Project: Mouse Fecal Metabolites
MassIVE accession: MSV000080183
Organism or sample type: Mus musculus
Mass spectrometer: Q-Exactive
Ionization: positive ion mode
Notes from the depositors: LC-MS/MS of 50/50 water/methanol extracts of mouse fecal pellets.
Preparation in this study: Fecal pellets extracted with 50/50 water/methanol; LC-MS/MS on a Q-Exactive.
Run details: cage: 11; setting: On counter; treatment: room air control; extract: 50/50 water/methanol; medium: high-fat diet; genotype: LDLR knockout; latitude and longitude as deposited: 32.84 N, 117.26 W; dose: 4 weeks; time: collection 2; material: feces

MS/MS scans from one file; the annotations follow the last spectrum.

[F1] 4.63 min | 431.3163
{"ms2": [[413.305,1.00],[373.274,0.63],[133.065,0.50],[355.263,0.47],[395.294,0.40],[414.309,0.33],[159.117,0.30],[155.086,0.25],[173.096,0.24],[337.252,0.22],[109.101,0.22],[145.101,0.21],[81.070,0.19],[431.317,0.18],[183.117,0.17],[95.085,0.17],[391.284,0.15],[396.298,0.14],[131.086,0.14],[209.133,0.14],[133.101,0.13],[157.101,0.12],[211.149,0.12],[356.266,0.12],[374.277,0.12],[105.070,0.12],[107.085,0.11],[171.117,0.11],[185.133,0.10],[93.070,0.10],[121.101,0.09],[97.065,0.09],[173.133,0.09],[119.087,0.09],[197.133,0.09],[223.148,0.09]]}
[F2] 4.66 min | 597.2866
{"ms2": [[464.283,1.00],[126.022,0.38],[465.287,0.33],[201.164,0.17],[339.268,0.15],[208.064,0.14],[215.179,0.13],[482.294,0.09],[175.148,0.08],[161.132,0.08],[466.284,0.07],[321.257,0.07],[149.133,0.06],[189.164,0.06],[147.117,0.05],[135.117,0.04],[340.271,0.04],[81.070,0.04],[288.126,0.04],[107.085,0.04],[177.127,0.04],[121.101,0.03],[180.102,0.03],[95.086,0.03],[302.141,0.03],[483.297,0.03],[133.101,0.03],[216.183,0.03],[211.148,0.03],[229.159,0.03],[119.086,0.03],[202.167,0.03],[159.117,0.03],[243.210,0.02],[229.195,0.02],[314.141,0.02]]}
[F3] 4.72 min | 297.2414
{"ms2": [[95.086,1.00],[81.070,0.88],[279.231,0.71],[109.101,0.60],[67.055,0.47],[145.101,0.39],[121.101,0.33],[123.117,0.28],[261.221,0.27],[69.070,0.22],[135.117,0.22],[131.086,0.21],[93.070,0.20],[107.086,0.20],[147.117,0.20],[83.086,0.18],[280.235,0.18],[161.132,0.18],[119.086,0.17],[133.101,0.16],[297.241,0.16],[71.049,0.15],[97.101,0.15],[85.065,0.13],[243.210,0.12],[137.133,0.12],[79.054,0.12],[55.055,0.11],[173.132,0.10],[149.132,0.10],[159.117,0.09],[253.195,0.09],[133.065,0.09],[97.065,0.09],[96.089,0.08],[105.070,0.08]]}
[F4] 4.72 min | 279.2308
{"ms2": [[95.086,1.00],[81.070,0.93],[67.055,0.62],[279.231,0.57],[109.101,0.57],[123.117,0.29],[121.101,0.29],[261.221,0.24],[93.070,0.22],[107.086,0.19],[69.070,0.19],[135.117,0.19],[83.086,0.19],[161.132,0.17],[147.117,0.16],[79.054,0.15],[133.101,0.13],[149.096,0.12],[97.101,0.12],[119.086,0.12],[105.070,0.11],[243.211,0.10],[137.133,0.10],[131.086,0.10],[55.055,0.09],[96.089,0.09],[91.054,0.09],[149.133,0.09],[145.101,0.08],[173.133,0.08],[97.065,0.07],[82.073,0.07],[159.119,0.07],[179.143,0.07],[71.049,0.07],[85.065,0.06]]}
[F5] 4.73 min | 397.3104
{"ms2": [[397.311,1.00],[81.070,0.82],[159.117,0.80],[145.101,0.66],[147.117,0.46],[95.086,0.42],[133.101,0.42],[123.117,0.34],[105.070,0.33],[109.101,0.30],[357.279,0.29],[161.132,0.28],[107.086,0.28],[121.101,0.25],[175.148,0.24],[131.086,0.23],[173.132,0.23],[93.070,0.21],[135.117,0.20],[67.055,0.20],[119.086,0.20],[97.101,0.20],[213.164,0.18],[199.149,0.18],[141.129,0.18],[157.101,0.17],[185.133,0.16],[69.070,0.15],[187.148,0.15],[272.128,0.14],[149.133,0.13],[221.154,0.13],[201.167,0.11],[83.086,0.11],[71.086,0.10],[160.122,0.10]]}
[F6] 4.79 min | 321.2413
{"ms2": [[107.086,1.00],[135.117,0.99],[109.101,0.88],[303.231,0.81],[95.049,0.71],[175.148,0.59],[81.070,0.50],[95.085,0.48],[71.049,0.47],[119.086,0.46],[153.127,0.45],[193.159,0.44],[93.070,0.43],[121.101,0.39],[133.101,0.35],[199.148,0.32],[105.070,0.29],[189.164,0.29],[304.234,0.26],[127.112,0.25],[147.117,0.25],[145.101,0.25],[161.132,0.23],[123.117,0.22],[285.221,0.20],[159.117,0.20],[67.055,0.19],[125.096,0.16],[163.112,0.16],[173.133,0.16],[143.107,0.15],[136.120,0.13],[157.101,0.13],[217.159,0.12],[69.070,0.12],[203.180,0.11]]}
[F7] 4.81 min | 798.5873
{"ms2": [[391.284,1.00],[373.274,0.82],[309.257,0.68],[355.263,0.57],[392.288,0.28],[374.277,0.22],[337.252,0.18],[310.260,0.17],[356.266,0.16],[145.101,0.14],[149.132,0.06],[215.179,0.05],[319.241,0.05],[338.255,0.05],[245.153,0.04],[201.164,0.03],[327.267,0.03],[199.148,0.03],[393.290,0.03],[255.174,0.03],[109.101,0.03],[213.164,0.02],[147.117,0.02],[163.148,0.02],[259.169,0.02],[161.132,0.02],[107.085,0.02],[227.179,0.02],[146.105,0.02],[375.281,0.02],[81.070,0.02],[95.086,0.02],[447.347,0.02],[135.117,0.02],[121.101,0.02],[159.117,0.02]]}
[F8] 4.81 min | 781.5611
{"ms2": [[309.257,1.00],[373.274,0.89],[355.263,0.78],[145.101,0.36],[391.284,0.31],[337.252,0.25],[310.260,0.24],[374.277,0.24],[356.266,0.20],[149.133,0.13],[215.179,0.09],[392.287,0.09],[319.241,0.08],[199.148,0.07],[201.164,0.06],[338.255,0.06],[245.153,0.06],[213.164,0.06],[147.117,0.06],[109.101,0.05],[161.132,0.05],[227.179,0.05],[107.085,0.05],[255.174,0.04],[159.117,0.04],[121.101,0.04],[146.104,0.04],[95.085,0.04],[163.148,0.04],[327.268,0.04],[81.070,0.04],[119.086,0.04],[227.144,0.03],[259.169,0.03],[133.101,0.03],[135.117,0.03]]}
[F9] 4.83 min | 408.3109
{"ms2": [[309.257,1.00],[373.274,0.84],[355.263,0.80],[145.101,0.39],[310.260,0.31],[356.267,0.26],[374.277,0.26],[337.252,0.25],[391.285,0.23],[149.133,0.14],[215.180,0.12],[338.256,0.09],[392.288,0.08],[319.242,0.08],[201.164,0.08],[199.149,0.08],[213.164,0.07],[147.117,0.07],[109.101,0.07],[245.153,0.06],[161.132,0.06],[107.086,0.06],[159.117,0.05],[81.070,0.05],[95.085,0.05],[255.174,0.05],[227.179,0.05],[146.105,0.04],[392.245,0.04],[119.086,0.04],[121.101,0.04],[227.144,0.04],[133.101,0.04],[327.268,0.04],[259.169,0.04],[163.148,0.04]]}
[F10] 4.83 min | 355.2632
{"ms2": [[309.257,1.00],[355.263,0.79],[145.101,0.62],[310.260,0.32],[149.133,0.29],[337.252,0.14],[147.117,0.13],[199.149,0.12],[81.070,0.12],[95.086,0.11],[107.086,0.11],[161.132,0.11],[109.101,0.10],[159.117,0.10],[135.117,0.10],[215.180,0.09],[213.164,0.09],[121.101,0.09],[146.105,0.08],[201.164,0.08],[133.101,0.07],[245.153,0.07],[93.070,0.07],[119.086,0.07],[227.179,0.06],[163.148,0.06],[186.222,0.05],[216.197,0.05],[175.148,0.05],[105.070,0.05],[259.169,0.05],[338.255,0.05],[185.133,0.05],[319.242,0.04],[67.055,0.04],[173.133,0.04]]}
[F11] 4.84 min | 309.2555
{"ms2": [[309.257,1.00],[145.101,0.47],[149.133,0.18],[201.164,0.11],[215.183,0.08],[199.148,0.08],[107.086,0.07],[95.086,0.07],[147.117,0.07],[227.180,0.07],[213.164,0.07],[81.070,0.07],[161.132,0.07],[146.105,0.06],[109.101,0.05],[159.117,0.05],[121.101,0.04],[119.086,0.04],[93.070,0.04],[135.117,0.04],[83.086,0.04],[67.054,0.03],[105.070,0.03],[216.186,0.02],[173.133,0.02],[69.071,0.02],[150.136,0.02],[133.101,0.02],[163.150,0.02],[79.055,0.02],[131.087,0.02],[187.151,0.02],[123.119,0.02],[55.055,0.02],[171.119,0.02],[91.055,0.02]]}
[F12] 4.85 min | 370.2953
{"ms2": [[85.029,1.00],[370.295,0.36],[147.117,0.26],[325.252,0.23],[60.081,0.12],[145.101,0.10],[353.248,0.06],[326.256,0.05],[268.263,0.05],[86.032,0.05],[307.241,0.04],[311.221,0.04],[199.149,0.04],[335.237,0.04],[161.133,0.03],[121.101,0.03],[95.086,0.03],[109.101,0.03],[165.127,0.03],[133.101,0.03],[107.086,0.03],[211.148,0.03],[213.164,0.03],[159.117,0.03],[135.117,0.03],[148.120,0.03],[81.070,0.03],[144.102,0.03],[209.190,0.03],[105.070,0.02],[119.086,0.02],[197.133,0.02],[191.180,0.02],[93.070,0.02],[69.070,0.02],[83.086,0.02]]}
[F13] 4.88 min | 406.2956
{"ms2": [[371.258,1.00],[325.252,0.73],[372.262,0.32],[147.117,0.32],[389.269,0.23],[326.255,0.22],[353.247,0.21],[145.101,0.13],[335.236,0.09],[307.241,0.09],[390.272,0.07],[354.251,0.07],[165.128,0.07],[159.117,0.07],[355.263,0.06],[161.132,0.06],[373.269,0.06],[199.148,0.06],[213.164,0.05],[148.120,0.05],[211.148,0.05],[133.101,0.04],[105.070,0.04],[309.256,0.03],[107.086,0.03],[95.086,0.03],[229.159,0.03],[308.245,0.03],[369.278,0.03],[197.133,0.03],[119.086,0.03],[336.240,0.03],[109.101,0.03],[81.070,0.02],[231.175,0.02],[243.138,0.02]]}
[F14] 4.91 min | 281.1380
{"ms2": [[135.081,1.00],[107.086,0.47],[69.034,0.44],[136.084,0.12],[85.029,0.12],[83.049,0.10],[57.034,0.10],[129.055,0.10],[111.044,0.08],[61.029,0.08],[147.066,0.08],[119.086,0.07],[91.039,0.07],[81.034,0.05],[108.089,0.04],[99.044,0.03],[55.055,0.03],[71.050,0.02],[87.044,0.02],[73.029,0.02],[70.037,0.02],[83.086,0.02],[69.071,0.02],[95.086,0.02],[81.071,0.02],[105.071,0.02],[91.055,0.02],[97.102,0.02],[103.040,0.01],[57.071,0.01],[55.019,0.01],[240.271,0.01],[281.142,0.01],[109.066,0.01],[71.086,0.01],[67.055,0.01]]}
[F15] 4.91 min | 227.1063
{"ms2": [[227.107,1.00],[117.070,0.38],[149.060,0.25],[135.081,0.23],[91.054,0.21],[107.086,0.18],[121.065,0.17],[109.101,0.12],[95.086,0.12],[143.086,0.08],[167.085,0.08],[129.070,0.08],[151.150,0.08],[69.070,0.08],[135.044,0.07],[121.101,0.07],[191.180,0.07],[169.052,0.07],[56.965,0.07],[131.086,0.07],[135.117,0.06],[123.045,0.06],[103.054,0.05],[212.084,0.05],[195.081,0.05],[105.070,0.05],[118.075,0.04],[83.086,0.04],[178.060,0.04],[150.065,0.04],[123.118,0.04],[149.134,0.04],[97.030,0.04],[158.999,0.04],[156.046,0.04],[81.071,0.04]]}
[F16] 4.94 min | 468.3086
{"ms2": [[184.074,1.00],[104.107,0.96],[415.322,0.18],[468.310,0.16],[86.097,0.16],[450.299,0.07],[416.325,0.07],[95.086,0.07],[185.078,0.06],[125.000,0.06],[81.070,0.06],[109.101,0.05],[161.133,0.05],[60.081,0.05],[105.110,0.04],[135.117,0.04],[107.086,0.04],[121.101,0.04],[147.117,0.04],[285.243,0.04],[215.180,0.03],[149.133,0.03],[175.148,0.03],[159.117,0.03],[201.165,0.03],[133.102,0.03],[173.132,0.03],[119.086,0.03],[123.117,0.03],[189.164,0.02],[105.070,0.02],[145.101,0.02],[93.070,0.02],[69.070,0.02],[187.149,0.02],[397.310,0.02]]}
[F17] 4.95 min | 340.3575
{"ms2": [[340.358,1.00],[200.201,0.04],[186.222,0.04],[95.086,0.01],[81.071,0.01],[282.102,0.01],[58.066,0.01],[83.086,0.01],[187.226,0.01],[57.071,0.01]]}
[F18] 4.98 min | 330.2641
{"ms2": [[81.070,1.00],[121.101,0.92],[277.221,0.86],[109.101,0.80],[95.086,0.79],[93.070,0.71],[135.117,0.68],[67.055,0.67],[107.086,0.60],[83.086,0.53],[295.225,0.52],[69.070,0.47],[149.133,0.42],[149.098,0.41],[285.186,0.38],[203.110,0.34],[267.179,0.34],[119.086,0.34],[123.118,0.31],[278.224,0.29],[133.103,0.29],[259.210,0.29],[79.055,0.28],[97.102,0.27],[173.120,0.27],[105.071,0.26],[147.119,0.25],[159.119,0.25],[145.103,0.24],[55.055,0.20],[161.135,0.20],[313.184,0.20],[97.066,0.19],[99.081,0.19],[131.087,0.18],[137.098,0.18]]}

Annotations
F1 (431.3163): The ion is C27H43O4+.
Peak formulas, by exact mass: 81.070 C6H9+; 93.070 C7H9+; 95.085 C7H11+; 97.065 C6H9O+; 105.070 C8H9+; 107.085 C8H11+; 109.101 C8H13+; 121.101 C9H13+; 131.086 C10H11+; 133.065 C9H9O+; 133.101 C10H13+; 145.101 C11H13+; 155.086 C12H11+; 157.101 C12H13+; 159.117 C12H15+; 171.117 C13H15+; 173.096 C12H13O+; 173.133 C13H17+; 183.117 C14H15+; 185.133 C14H17+; 197.133 C15H17+; 209.133 C16H17+; 211.149 C16H19+; 223.148 C17H19+; 337.252 C24H33O+ (loss of C3H10O3); 355.263 C24H35O2+ (loss of C3H8O2); 373.274 C24H37O3+ (loss of C3H6O); 391.284 C24H39O4+ (loss of C3H4); 395.294 C27H39O2+ (loss of 2 H2O); 413.305 C27H41O3+ (loss of H2O); 431.317 precursor
F2 (597.2866): [M+NH4]+ of C26H45NO9S2: Taurochenodeoxycholic acid 3-sulfate, CC(CCC(=O)NCCS(=O)(=O)O)C1CCC2C3C(O)CC4CC(OS(=O)(=O)O)CCC4(C)C3CCC12C, or an isomer much like it. (p = 0.91).
Peak formulas, by exact mass: 126.022 C2H8NO3S+; 135.117 C10H15+; 147.117 C11H15+; 149.133 C11H17+; 161.132 C12H17+; 175.148 C13H19+; 189.164 C14H21+; 201.164 C15H21+; 208.064 C7H14NO4S+; 215.179 C16H23+; 339.268 C24H35O+; 464.283 C22H42NO9+ (loss of C4H7NS2); 466.284 C22H44NO7S+ (loss of C4H5NO2S)
Structure candidates for C26H45NO9S2 [M+NH4]+, most likely first: Taurochenodeoxycholic acid 3-sulfate, CC(CCC(=O)NCCS(=O)(=O)O)C1CCC2C3C(O)CC4CC(OS(=O)(=O)O)CCC4(C)C3CCC12C 0.38; Taurochenodeoxycholic acid 7-sulfate, CC(CCC(=O)NCCS(=O)(=O)O)C1CCC2C3C(OS(=O)(=O)O)CC4CC(O)CCC4(C)C3CCC12C 0.12; taurodeoxycholic acid 3-sulfate, CC(CCC(=O)NCCS(=O)(=O)O)C1CCC2C3CCC4CC(OS(=O)(=O)O)CCC4(C)C3CC(O)C12C 0.09; not listed 0.41
F3 (297.2414): The ion is C18H33O3+.
Peak formulas, by exact mass: 55.055 C4H7+; 67.055 C5H7+; 69.070 C5H9+; 71.049 C4H7O+; 79.054 C6H7+; 81.070 C6H9+; 83.086 C6H11+; 85.065 C5H9O+; 93.070 C7H9+; 95.086 C7H11+; 97.065 C6H9O+; 97.101 C7H13+; 105.070 C8H9+ (loss of C10H24O3); 107.086 C8H11+ (loss of C10H22O3); 109.101 C8H13+ (loss of C10H20O3); 119.086 C9H11+ (loss of C9H22O3); 121.101 C9H13+ (loss of C9H20O3); 123.117 C9H15+ (loss of C9H18O3); 131.086 C10H11+ (loss of C8H22O3); 133.065 C9H9O+ (loss of C9H24O2); 133.101 C10H13+ (loss of C8H20O3); 135.117 C10H15+ (loss of C8H18O3); 137.133 C10H17+ (loss of C8H16O3); 145.101 C11H13+ (loss of C7H20O3); 147.117 C11H15+ (loss of C7H18O3); 149.132 C11H17+ (loss of C7H16O3); 159.117 C12H15+ (loss of C6H18O3); 161.132 C12H17+ (loss of C6H16O3); 243.210 C18H27+ (loss of 3 H2O); 261.221 C18H29O+ (loss of 2 H2O); 279.231 C18H31O2+ (loss of H2O); 297.241 precursor
F4 (279.2308): The ion is C18H31O2+. (p = 1.00).
Peak formulas, by exact mass: 55.055 C4H7+; 67.055 C5H7+; 69.070 C5H9+; 71.049 C4H7O+; 79.054 C6H7+; 81.070 C6H9+ (loss of C12H22O2); 83.086 C6H11+ (loss of C12H20O2); 85.065 C5H9O+ (loss of C13H22O); 91.054 C7H7+ (loss of C11H24O2); 93.070 C7H9+ (loss of C11H22O2); 95.086 C7H11+ (loss of C11H20O2); 97.065 C6H9O+ (loss of C12H22O); 97.101 C7H13+ (loss of C11H18O2); 105.070 C8H9+ (loss of C10H22O2); 107.086 C8H11+ (loss of C10H20O2); 109.101 C8H13+ (loss of C10H18O2); 119.086 C9H11+ (loss of C9H20O2); 121.101 C9H13+ (loss of C9H18O2); 123.117 C9H15+ (loss of C9H16O2); 131.086 C10H11+ (loss of C8H20O2); 133.101 C10H13+ (loss of C8H18O2); 135.117 C10H15+ (loss of C8H16O2); 137.133 C10H17+ (loss of C8H14O2); 145.101 C11H13+ (loss of C7H18O2); 147.117 C11H15+ (loss of C7H16O2); 149.096 C10H13O+ (loss of C8H18O); 149.133 C11H17+ (loss of C7H14O2); 161.132 C12H17+ (loss of C6H14O2); 179.143 C12H19O+ (loss of C6H12O); 243.211 C18H27+ (loss of 2 H2O); 261.221 C18H29O+ (loss of H2O); 279.231 precursor
F5 (397.3104): The ion is C27H41O2+.
Peak formulas, by exact mass: 67.055 C5H7+; 69.070 C5H9+; 71.086 C5H11+; 81.070 C6H9+; 83.086 C6H11+; 93.070 C7H9+; 95.086 C7H11+; 97.101 C7H13+; 105.070 C8H9+; 107.086 C8H11+; 109.101 C8H13+; 119.086 C9H11+; 121.101 C9H13+; 123.117 C9H15+; 131.086 C10H11+; 133.101 C10H13+; 135.117 C10H15+; 145.101 C11H13+; 147.117 C11H15+; 149.133 C11H17+; 157.101 C12H13+; 159.117 C12H15+; 161.132 C12H17+; 173.132 C13H17+; 175.148 C13H19+; 185.133 C14H17+; 187.148 C14H19+; 199.149 C15H19+ (loss of C12H22O2); 213.164 C16H21+ (loss of C11H20O2); 221.154 C14H21O2+ (loss of C13H20); 357.279 C24H37O2+ (loss of C3H4); 397.311 precursor
Structure candidates, most likely first: 3beta,7alpha-Dihydroxy-5-cholestenoate, CC(CCCC(C)C1CCC2C3C(O)C=C4CC(O)CCC4(C)C3CCC12C)C(=O)O as [M+H-2H2O]+ 0.22; CC(CCCC(C)C1CCC2C3C=CC4=CC(O)CCC4(C)C3CCC12C)C(=O)O as [M+H-H2O]+ 0.04; 3beta,4beta-dihydroxycholest-5-en-26-oate, CC(CCCC(C)C1CCC2C3CC=C4C(O)C(O)CCC4(C)C3CCC12C)C(=O)O as [M+H-2H2O]+ 0.04; not listed 0.70
F6 (321.2413): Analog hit: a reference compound | CC(C=O)=CCCC(C)C1CCC(C)C12CC=C(C)C(O)C2 | [M+H-H2O]+ | delta +34.0055 | +H2O2. Ion formula C20H33O3+. Treat the relationship as a lead only.
Peak formulas, by exact mass: 67.055 C5H7+; 69.070 C5H9+; 71.049 C4H7O+; 81.070 C6H9+; 93.070 C7H9+; 95.085 C7H11+; 105.070 C8H9+; 107.086 C8H11+; 109.101 C8H13+; 119.086 C9H11+; 121.101 C9H13+; 123.117 C9H15+ (loss of C11H18O3); 133.101 C10H13+ (loss of C10H20O3); 135.117 C10H15+ (loss of C10H18O3); 143.107 C8H15O2+ (loss of C12H18O); 145.101 C11H13+ (loss of C9H20O3); 147.117 C11H15+ (loss of C9H18O3); 157.101 C12H13+ (loss of C8H20O3); 159.117 C12H15+ (loss of C8H18O3); 161.132 C12H17+ (loss of C8H16O3); 173.133 C13H17+ (loss of C7H16O3); 175.148 C13H19+ (loss of C7H14O3); 189.164 C14H21+ (loss of C6H12O3); 203.180 C15H23+ (loss of C5H10O3); 303.231 C20H31O2+ (loss of H2O)
F7 (798.5873): The ion is C48H80NO8+. This ion alone may not settle the call.
Peak formulas, by exact mass: 145.101 C11H13+; 149.132 C11H17+; 215.179 C16H23+; 309.257 C23H33+; 319.241 C24H31+; 337.252 C24H33O+; 355.263 C24H35O2+; 373.274 C24H37O3+; 391.284 C24H39O4+
F8 (781.5611): The ion is C48H77O8+. (p = 1.00).
Peak formulas, by exact mass: 107.085 C8H11+; 109.101 C8H13+; 121.101 C9H13+; 145.101 C11H13+; 147.117 C11H15+; 149.133 C11H17+; 159.117 C12H15+; 161.132 C12H17+; 199.148 C15H19+; 201.164 C15H21+; 213.164 C16H21+; 215.179 C16H23+; 227.179 C17H23+; 245.153 C16H21O2+; 255.174 C18H23O+; 309.257 C23H33+; 319.241 C24H31+; 337.252 C24H33O+; 355.263 C24H35O2+; 373.274 C24H37O3+; 391.284 C24H39O4+
F9 (408.3109): Level 3: C24H38O4 | [M+NH4]+ | 12-Ketolithocholic acid or isomer | C1CC2C(CC(=O)C3(C)C(C(C)CCC(=O)O)CCC23)C2(C)CCC(O)CC12.
Peak formulas, by exact mass: 81.070 C6H9+; 95.085 C7H11+; 107.086 C8H11+; 109.101 C8H13+; 119.086 C9H11+; 121.101 C9H13+; 133.101 C10H13+; 145.101 C11H13+; 147.117 C11H15+; 149.133 C11H17+; 159.117 C12H15+; 161.132 C12H17+; 163.148 C12H19+; 199.149 C15H19+; 201.164 C15H21+; 213.164 C16H21+ (loss of C8H21NO4); 215.180 C16H23+ (loss of C8H19NO4); 309.257 C23H33+ (loss of CH9NO4); 337.252 C24H33O+ (loss of H9NO3); 355.263 C24H35O2+ (loss of 2 H2O + NH3); 373.274 C24H37O3+ (loss of H2O + NH3); 391.285 C24H39O4+ (loss of NH3)
F10 (355.2632): The ion is C24H35O2+. Possibly formed in the source.
Peak formulas, by exact mass: 67.055 C5H7+; 81.070 C6H9+; 93.070 C7H9+; 95.086 C7H11+; 105.070 C8H9+; 107.086 C8H11+; 109.101 C8H13+; 119.086 C9H11+; 121.101 C9H13+; 133.101 C10H13+; 135.117 C10H15+; 145.101 C11H13+; 147.117 C11H15+; 149.133 C11H17+; 159.117 C12H15+ (loss of C12H20O2); 161.132 C12H17+ (loss of C12H18O2); 163.148 C12H19+ (loss of C12H16O2); 173.133 C13H17+ (loss of C11H18O2); 175.148 C13H19+ (loss of C11H16O2); 185.133 C14H17+ (loss of C10H18O2); 199.149 C15H19+ (loss of C9H16O2); 201.164 C15H21+ (loss of C9H14O2); 213.164 C16H21+ (loss of C8H14O2); 215.180 C16H23+ (loss of C8H12O2); 227.179 C17H23+ (loss of C7H12O2); 245.153 C16H21O2+ (loss of C8H14); 259.169 C17H23O2+ (loss of C7H12); 309.257 C23H33+ (loss of CH2O2); 319.242 C24H31+ (loss of 2 H2O); 337.252 C24H33O+ (loss of H2O); 355.263 precursor
F11 (309.2555): The ion is C23H33+. Possibly formed in the source.
Peak formulas, by exact mass: 67.054 C5H7+; 69.071 C5H9+; 79.055 C6H7+; 81.070 C6H9+; 83.086 C6H11+; 93.070 C7H9+; 95.086 C7H11+; 105.070 C8H9+; 107.086 C8H11+; 109.101 C8H13+; 119.086 C9H11+ (loss of C14H22); 121.101 C9H13+ (loss of C14H20); 133.101 C10H13+ (loss of C13H20); 135.117 C10H15+ (loss of C13H18); 145.101 C11H13+ (loss of C12H20); 147.117 C11H15+ (loss of C12H18); 149.133 C11H17+ (loss of C12H16); 159.117 C12H15+ (loss of C11H18); 161.132 C12H17+ (loss of C11H16); 173.133 C13H17+ (loss of C10H16); 199.148 C15H19+ (loss of C8H14); 201.164 C15H21+ (loss of C8H12); 213.164 C16H21+ (loss of C7H12); 227.180 C17H23+ (loss of C6H10); 309.257 precursor
F12 (370.2953): Level 3: CAR 14:1 | C21H39NO4 | [M+H]+.
Peak formulas, by exact mass: 60.081 C3H10N+; 85.029 C4H5O2+; 145.101 C11H13+; 147.117 C11H15+; 268.263 C17H34NO+ (loss of C4H6O3); 370.295 precursor
F13 (406.2956): Ion C24H40NO4+, likely [M+NH4]+ of C24H36O4; structure open. (p = 0.98).
Peak formulas, by exact mass: 145.101 C11H13+; 147.117 C11H15+; 159.117 C12H15+; 161.132 C12H17+; 165.128 C11H17O+; 199.148 C15H19+; 211.148 C16H19+ (loss of C8H21NO4); 213.164 C16H21+ (loss of C8H19NO4); 307.241 C23H31+ (loss of CH9NO4); 325.252 C23H33O+ (loss of CH7NO3); 335.236 C24H31O+ (loss of H9NO3); 353.247 C24H33O2+ (loss of 2 H2O + NH3); 371.258 C24H35O3+ (loss of H2O + NH3); 389.269 C24H37O4+ (loss of NH3)
Structure candidates for C24H36O4 [M+NH4]+, most likely first: 3,12-Diketocholanic acid, CC(CCC(=O)O)C1CCC2C3CCC4CC(=O)CCC4(C)C3CC(=O)C12C 0.45; 3,7-Diketocholanic acid, CC(CCC(=O)O)C1CCC2C3C(=O)CC4CC(=O)CCC4(C)C3CCC12C 0.07; not listed 0.48
F14 (281.1380): The ion is C15H21O5+. (p = 1.00).
Peak formulas, by exact mass: 57.034 C3H5O+; 61.029 C2H5O2+; 69.034 C4H5O+; 81.034 C5H5O+; 83.049 C5H7O+ (loss of C10H14O4); 85.029 C4H5O2+ (loss of C11H16O3); 91.039 C3H7O3+ (loss of C12H14O2); 107.086 C8H11+ (loss of C7H10O5); 111.044 C6H7O2+ (loss of C9H14O3); 119.086 C9H11+ (loss of C6H10O5); 129.055 C6H9O3+ (loss of C9H12O2); 135.081 C9H11O+ (loss of C6H10O4); 147.066 C6H11O4+ (loss of C9H10O); 281.142 precursor
Structure candidates for C15H22O6 [M+H-H2O]+, most likely first: Cc1ccc(C2OC(CO)C(O)C(C(O)CO)O2)cc1C 0.27; Cc1ccc(C2OCC(O)C(C(O)C(O)CO)O2)cc1C 0.09; Cc1ccc(C2OCC(O)C(C(O)C(O)CO)O2)c(C)c1 0.07; not listed 0.57
F15 (227.1063): Ion formula probably C15H15O2+. (p = 0.89).
Peak formulas, by exact mass: 69.070 C5H9+ (loss of C10H6O2); 81.071 C6H9+ (loss of C9H6O2); 91.054 C7H7+ (loss of C8H8O2); 95.086 C7H11+ (loss of C8H4O2); 103.054 C8H7+ (loss of C7H8O2); 105.070 C8H9+ (loss of C7H6O2); 107.086 C8H11+ (loss of C7H4O2); 117.070 C9H9+ (loss of C6H6O2); 121.065 C8H9O+ (loss of C7H6O); 123.045 C7H7O2+ (loss of C8H8); 129.070 C10H9+ (loss of C5H6O2); 131.086 C10H11+ (loss of C5H4O2); 135.044 C8H7O2+ (loss of C7H8); 135.081 C9H11O+ (loss of C6H4O); 143.086 C11H11+ (loss of C4H4O2); 149.060 C9H9O2+ (loss of C6H6); 167.085 C13H11+ (loss of C2H4O2); 195.081 C14H11O+ (loss of CH4O); 212.084 C14H12O2+•; 227.107 precursor
F16 (468.3086): [M+H]+ of LPC 14:0, C22H46NO7P (rule-based lipid annotation). The spectrum gives chain length, not branching or attachment site.
Peak formulas, by exact mass: 60.081 C3H10N+; 81.070 C6H9+; 86.097 C5H12N+; 95.086 C7H11+; 104.107 C5H14NO+; 109.101 C8H13+; 125.000 C2H6O4P+; 161.133 C12H17+; 184.074 C5H15NO4P+; 450.299 C22H45NO6P+ (loss of H2O); 468.310 precursor
F17 (340.3575): The ion is C22H46NO+.
Peak formulas, by exact mass: 57.071 C4H9+; 58.066 C3H8N+; 81.071 C6H9+; 83.086 C6H11+; 95.086 C7H11+; 186.222 C12H28N+ (loss of C10H18O); 200.201 C12H26NO+ (loss of C10H20); 340.358 precursor
F18 (330.2641): The ion is C18H36NO4+.
Peak formulas, by exact mass: 55.055 C4H7+; 67.055 C5H7+; 69.070 C5H9+; 79.055 C6H7+; 81.070 C6H9+; 83.086 C6H11+; 93.070 C7H9+; 95.086 C7H11+; 97.066 C6H9O+; 99.081 C6H11O+; 107.086 C8H11+; 109.101 C8H13+; 119.086 C9H11+; 121.101 C9H13+; 135.117 C10H15+ (loss of C8H21NO4); 149.133 C11H17+ (loss of C7H19NO4); 173.120 C12H15N+•; 295.225 C18H31O3+ (loss of H2O + NH3)
